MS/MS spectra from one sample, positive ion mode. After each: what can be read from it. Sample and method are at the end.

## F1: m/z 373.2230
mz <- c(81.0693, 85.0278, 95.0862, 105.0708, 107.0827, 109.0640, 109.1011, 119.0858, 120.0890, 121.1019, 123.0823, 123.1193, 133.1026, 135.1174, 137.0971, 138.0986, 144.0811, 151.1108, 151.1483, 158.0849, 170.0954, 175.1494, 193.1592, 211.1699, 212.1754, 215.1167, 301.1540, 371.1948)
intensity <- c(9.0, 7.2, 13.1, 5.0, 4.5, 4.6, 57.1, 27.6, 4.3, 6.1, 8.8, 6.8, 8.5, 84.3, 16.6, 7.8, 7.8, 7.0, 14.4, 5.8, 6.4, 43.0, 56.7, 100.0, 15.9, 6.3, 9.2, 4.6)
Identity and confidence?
[M+H]+ of C19H32O7; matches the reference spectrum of CC1=C(CCC(C)OC2OC(CO)C(O)C(O)C2O)C(C)(C)CC(=O)C1. The spectrum does not separate it from 3,5,5-Trimethyl-4-[3-(beta-D-glucopyranosyloxy)butyl]-2-cyclohexene-1-one (CC1=CC(=O)CC(C)(C)C1CCC(C)OC1OC(CO)C(O)C(O)C1O). Elutes at 3.0 min.

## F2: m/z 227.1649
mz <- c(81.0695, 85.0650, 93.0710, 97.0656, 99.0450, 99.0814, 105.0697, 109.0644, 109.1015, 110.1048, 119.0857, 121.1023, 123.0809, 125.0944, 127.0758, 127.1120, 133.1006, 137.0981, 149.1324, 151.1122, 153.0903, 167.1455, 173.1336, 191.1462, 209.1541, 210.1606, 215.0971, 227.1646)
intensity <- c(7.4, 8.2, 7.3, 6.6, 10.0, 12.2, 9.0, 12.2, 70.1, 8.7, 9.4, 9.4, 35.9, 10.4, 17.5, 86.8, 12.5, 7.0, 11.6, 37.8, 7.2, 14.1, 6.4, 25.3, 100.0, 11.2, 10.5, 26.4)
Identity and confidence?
The ion is C13H23O3+. Elutes at 3.0 min.

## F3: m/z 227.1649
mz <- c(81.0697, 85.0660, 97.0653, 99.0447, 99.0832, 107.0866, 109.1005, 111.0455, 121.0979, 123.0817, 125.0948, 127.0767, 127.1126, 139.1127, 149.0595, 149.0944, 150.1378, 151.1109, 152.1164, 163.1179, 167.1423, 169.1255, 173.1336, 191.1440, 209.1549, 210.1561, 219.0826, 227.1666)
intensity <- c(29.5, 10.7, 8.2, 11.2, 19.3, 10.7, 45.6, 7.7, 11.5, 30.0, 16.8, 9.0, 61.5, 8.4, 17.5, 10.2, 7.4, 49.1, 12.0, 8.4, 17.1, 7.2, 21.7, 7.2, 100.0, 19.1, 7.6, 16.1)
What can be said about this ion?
Ion C13H23O3+, likely [M+H]+ of C13H22O3; structure open. Elutes at 3.0 min.

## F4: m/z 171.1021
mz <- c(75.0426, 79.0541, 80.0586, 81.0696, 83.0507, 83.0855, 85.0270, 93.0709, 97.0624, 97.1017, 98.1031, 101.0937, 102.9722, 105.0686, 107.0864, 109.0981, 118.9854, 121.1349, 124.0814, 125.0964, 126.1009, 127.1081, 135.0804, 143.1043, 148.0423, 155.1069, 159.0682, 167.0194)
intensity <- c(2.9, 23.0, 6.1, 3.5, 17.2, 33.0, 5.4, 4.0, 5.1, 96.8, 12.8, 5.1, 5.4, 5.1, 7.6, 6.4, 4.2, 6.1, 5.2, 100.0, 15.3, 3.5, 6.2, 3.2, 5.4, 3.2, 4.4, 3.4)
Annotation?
The ion is C9H15O3+. Elutes at 3.0 min.
Structure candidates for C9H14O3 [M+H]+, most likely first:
  3-butyl-3-methyloxolane-2,5-dione, CCCCC1(C)CC(=O)OC1=O 0.06
  4-butyloxane-2,6-dione, CCCCC1CC(=O)OC(=O)C1 0.04
  other 0.90

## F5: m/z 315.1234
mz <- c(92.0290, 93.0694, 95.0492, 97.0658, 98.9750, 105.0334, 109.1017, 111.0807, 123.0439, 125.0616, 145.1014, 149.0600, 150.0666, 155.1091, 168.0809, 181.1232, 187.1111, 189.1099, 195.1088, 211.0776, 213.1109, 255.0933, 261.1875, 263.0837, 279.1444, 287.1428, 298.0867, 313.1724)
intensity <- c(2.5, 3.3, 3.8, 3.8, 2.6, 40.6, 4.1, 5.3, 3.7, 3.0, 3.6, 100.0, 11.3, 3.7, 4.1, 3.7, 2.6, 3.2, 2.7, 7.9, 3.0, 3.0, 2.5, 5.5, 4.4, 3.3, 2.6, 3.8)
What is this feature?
Best structure, with high confidence: Diethylene glycol dibenzoate, O=C(OCCOCCOC(=O)c1ccccc1)c1ccccc1 (C18H18O5, [M+H]+). Elutes at 3.1 min.
Structure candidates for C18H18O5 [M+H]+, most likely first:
  Diethylene glycol dibenzoate, O=C(OCCOCCOC(=O)c1ccccc1)c1ccccc1 0.93
  other 0.07

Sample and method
Source: Homo sapiens
Instrument: maXis
Recent antibiotic use: <1 week
Extract: ethanol extraction
Material: stool
Project: CMI - UVA Fecal Metabolomics 10.11.2018
MassIVE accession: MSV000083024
